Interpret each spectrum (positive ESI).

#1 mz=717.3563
#1 84.0445 <19> <C4H6NO+>
#2 86.0965 <35> <C5H12N+>
#3 101.0710 <51> <C4H9N2O+>
#4 130.0652 <20> <C9H8N+>
#5 159.0917 <100> <C10H11N2+>
#6 186.0872 <20> <C7H12N3O3+>
#7 285.0867 <30> <C15H13N2O4+>
#8 299.1710 <24>
#9 301.1141 <44> <C11H17N4O6+>
#10 302.1138 <29>
Identity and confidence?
Likely formula C33H48N8O10 ([M+H]+, ion C33H49N8O10+). Likely class: Polypeptides. RT 3.4 min.
Ranked candidates for C33H48N8O10 [M+H]+: CC(C)CC(NC(=O)CNC(=O)C(CCC(N)=O)NC(=O)C(CC(=O)O)NC(=O)C(N)Cc1c[nH]c2ccccc12)C(=O)NC(C(=O)O)C(C)C (in silico), p=12%; something else, p=88%

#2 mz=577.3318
#1 70.0652 <4>
#2 86.0965 <3>
#3 335.2050 <7> <C15H28N4NaO3+>
#4 363.2001 <4>
#5 381.2099 <10>
#6 477.2780 <3>
#7 478.2634 <100> <C21H37N5NaO6+ loss of C5H9NO>
#8 479.2666 <9>
#9 577.3319 <96> <C26H46N6NaO7+ (precursor)>
Which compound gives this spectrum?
Likely formula C26H46N6O7 ([M+Na]+, ion C26H46N6NaO7+). Likely class: Polypeptides. RT 3.3 min.

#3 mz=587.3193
#1 70.0652 <100> <C4H8N+>
#2 130.0651 <5> <C9H8N+>
#3 157.0972 <24> <C7H13N2O2+>
#4 185.0920 <61> <C8H13N2O3+>
#5 186.1276 <6> <C13H16N+>
#6 205.1181 <30> <C8H17N2O4+>
#7 241.1333 <12> <C15H17N2O+>
#8 258.1600 <20> <C15H20N3O+>
#9 284.1606 <5> <C13H22N3O4+>
#10 302.1708 <65> <C13H24N3O5+>
What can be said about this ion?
The ion is C29H43N6O7+. Likely class: Polypeptides. RT 3.4 min.

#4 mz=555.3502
#1 70.0652 <32> <C4H8N+>
#2 72.0809 <8> <C4H10N+>
#3 86.0964 <52> <C5H12N+>
#4 157.0972 <6> <C7H13N2O2+>
#5 169.0971 <6> <C8H13N2O2+>
#6 215.1390 <100> <C10H19N2O3+>
#7 225.1596 <7> <C12H21N2O2+>
#8 242.1498 <6> <C11H20N3O3+>
#9 270.1810 <25> <C13H24N3O3+>
#10 286.1758 <6> <C13H24N3O4+>
Annotation?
Likely formula C26H46N6O7 ([M+H]+, ion C26H47N6O7+). Likely class: Polypeptides. RT 3.3 min.

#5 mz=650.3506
#1 86.0964 <100> <C5H12N+>
#2 120.0808 <22> <C8H10N+>
#3 172.0716 <14> <C6H10N3O3+>
#4 176.1069 <15> <C11H14NO+>
#5 187.1442 <11> <C9H19N2O2+>
#6 221.1284 <24> <C12H17N2O2+>
#7 228.1341 <10> <C10H18N3O3+>
#8 231.1128 <29> <C13H15N2O2+>
#9 249.1234 <23> <C13H17N2O3+>
#10 271.1400 <10> <C11H19N4O4+>
What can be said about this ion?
Likely formula C30H47N7O9 ([M+H]+, ion C30H48N7O9+). Likely class: Polypeptides. RT 3.4 min.
Ranked candidates for C30H47N7O9 [M+H]+: CCC(C)C(NC(=O)C(NC(=O)C(N)Cc1ccccc1)C(C)O)C(=O)NC(CC(N)=O)C(=O)NCC(=O)NC(C(=O)O)C(C)C (in silico), p=10%; something else, p=90%

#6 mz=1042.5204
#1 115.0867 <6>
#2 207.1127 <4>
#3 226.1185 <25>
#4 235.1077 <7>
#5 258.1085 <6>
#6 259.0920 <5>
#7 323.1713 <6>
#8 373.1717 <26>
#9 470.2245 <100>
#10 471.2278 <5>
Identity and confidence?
No annotation. RT 3.4 min.

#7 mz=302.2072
#1 70.0652 <8> <C4H8N+>
#2 86.0601 <8> <C4H8NO+>
#3 86.0964 <70> <C5H12N+>
#4 132.1018 <14> <C6H14NO2+ loss of C8H14N2O2>
#5 143.0814 <3>
#6 143.1179 <100> <C7H15N2O+ loss of C7H13NO3>
#7 144.1212 <3>
#8 171.0762 <3>
#9 171.1128 <10> <C8H15N2O2+ loss of C6H13NO2>
#10 189.1226 <4>
Identity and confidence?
Likely formula C14H27N3O4 ([M+H]+, ion C14H28N3O4+). RT 3.3 min.
Ranked candidates for C14H27N3O4 [M+H]+: Gly-Ile-Ile, CCC(C)C(NC(=O)C(NC(=O)CN)C(C)CC)C(=O)O, p=17%; Gly-Leu-Ile, CCC(C)C(NC(=O)C(CC(C)C)NC(=O)CN)C(=O)O, p=5%; Gly-Ile-Leu, CCC(C)C(NC(=O)CN)C(=O)NC(CC(C)C)C(=O)O, p=4%; something else, p=74%

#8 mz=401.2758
#1 72.0809 <4>
#2 86.0964 <100> <C5H12N+>
#3 87.0998 <2>
#4 129.1022 <19> <C6H13N2O+>
#5 157.0972 <10> <C7H13N2O2+>
#6 245.1859 <10> <C12H25N2O3+ loss of C7H12N2O2>
Best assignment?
Likely formula C19H36N4O5 ([M+H]+, ion C19H37N4O5+). Likely class: Polypeptides. RT 3.4 min.
Ranked candidates for C19H36N4O5 [M+H]+: CC(C)CC(NC(=O)C(CC(C)C)NC(=O)C(NC(=O)CN)C(C)C)C(=O)O (in silico), p=9%; CCC(C)C(NC(=O)C(NC(=O)CN)C(C)C)C(=O)NC(CC(C)C)C(=O)O (in silico), p=3%; something else, p=88%

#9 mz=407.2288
#1 84.0444 <9> <C4H6NO+>
#2 86.0964 <23> <C5H12N+>
#3 120.0808 <59> <C8H10N+>
#4 129.0658 <27> <C5H9N2O2+>
#5 166.0863 <68> <C9H12NO2+>
#6 169.1335 <9> <C9H17N2O+>
#7 196.1445 <100> <C10H18N3O+>
#8 197.1285 <77> <C10H17N2O2+>
#9 214.1549 <58> <C10H20N3O2+ loss of C10H11NO3>
#10 224.1393 <22> <C11H18N3O2+ loss of C9H13NO3>
Identity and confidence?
Likely formula C20H30N4O5 ([M+H]+, ion C20H31N4O5+). Likely class: Polypeptides. RT 3.3 min.
Ranked candidates for C20H30N4O5 [M+H]+: Gln-Leu-Phe, CC(C)CC(NC(=O)C(N)CCC(N)=O)C(=O)NC(Cc1ccccc1)C(=O)O, p=43%; Gln-Ile-Phe, CCC(C)C(NC(=O)C(N)CCC(N)=O)C(=O)NC(Cc1ccccc1)C(=O)O, p=12%; something else, p=45%

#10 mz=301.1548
#1 74.0237 <15> <C2H4NO2+>
#2 86.0964 <34> <C5H12N+>
#3 112.0758 <5> <C6H10NO+ loss of C11H11NO2>
#4 130.0652 <33> <C9H8N+ loss of C8H13NO3>
#5 130.0862 <20> <C6H12NO2+ loss of C11H9NO>
#6 144.0808 <100> <C10H10N+ loss of C7H11NO3>
#7 160.0758 <6> <C10H10NO+ loss of C7H11NO2>
#8 170.0600 <37> <C11H8NO+ loss of C6H13NO2>
#9 273.1595 <5> <C16H21N2O2+ loss of CO>
#10 301.1544 <7> <C17H21N2O3+ (precursor)>
Best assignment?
The ion is C17H21N2O3+. RT 3.4 min.

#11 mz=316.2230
#1 70.0653 <5> <C4H8N+>
#2 86.0964 <100> <C5H12N+>
#3 132.1019 <16> <C6H14NO2+ loss of C9H16N2O2>
#4 157.0760 <4> <C10H9N2+ loss of C5H21NO4>
#5 157.1336 <65> <C8H17N2O+ loss of C7H13NO3>
#6 185.1285 <16> <C9H17N2O2+ loss of C6H13NO2>
#7 203.1391 <17> <C9H19N2O3+ loss of C6H11NO>
What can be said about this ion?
Likely formula C15H29N3O4 ([M+H]+, ion C15H30N3O4+). RT 3.3 min.
Ranked candidates for C15H29N3O4 [M+H]+: Ala-Ile-Ile, CCC(C)C(NC(=O)C(NC(=O)C(C)N)C(C)CC)C(=O)O, p=8%; Ala-Ile-Leu, CCC(C)C(NC(=O)C(C)N)C(=O)NC(CC(C)C)C(=O)O, p=6%; Ala-Leu-Ile, CCC(C)C(NC(=O)C(CC(C)C)NC(=O)C(C)N)C(=O)O, p=5%; Ala-Leu-Leu, CC(C)CC(NC(=O)C(CC(C)C)NC(=O)C(C)N)C(=O)O, p=3%; something else, p=78%

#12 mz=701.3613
#1 70.0652 <55> <C4H8N+>
#2 72.0808 <55> <C4H10N+>
#3 130.0652 <65> <C9H8N+>
#4 169.1335 <94> <C9H17N2O+>
#5 197.1284 <99> <C10H17N2O2+>
#6 273.1343 <100> <C14H17N4O2+>
#7 284.1023 <29> <C15H14N3O3+>
#8 301.1293 <68> <C15H17N4O3+>
#9 302.1704 <47> <C13H24N3O5+>
#10 400.1977 <35>
Annotation?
Likely formula C33H48N8O9 ([M+H]+, ion C33H49N8O9+). Likely class: Polypeptides. RT 3.3 min.
Ranked candidates for C33H48N8O9 [M+H]+: CC(C)C(NC(=O)C1CCCN1C(=O)C(NC(=O)C(Cc1c[nH]c2ccccc12)NC(=O)C(N)CC(N)=O)C(C)C)C(=O)NC(CO)C(=O)O (in silico), p=13%; something else, p=87%

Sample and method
Organism listed for the study: Mammalia
Acquired on: Q Exactive
Study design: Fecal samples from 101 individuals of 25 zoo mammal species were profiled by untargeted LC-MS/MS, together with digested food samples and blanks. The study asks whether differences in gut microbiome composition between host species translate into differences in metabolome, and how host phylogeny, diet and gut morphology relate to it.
This injection: extract: 50% methanol; material: in vitro digested food; method: LC-MS/MS, Q Exactive, DDA
Data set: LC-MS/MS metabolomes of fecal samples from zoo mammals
